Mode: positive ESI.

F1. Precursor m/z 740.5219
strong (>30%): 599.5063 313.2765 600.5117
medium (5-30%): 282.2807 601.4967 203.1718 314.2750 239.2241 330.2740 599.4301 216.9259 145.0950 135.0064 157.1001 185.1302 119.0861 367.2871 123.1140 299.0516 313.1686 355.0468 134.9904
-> phosphatidylethanolamine; PE 36:4; C41H74NO8P; [M+H]+. RT = 9.7 min

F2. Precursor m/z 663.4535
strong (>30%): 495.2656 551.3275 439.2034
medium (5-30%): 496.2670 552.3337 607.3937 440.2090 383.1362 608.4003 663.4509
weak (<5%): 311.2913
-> Fragment formulas: 551.3275 C34H48O4P+, 495.2656 C30H40O4P+, 439.2034 C26H32O4P+, 383.1362 C22H24O4P+. [M+H]+, C42H63O4P, CC(C)(C)c1cc(C(C)(C)C)ccc1OP(=O)(Oc1ccc(C(C)(C)C)cc1C(C)(C)C)Oc1ccc(C(C)(C)C)cc1C(C)(C)C, Tris(2,4-di-tert-butylphenyl)phosphate [level 2]. RT = 9.9 min

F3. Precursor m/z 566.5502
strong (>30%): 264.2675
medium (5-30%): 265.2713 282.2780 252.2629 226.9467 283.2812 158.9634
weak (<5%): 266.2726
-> ceramide; Cer 18:1;O2/18:0; C36H71NO3; [M+H]+. RT = 10.0 min

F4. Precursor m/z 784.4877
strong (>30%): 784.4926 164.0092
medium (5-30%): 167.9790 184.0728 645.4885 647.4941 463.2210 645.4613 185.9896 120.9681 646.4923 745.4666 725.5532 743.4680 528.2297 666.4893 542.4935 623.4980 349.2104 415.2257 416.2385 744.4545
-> Peaks explained: 645.4885 C43H65O4+, 184.0728 C5H15NO4P+, 164.0092 C4H7NO4P+. The ion is best explained as C45H71NO8P+. RT = 10.1 min

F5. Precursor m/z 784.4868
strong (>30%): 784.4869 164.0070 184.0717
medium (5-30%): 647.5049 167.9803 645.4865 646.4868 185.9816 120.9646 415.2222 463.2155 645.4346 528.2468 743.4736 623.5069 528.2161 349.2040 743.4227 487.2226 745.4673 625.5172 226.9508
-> Assigned ions: 647.5049 C43H67O4+, 184.0717 C5H15NO4P+. Level 4: C45H71NO8P+. RT = 10.2 min

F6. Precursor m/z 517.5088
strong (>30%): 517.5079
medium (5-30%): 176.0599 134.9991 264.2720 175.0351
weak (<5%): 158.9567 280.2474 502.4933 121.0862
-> Unassigned. RT = 11.4 min

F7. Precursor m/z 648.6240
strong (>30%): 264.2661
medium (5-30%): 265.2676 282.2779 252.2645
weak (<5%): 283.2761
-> Peaks explained: 282.2779 C18H36NO+, 264.2661 C18H34N+. [M+H]+ of Cer 18:1;O2/24:1, C42H81NO3 (rule-based lipid annotation). RT = 11.5 min

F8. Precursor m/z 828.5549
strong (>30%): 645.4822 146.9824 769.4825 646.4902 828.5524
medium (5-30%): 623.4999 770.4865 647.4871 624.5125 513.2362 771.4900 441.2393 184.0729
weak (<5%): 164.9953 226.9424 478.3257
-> Peaks explained: 513.2362 C27H39NaO6P+, 146.9824 C4H4O4P+. The ion is C46H80NNaO8P+. Class: Glycerophospholipids. RT = 11.8 min

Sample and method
Source given for the study: animalia
Instrument: maXis
Preparation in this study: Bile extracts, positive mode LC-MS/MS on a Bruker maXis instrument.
Method: positive mode LC-MS/MS, maXis
Material: bile
Title: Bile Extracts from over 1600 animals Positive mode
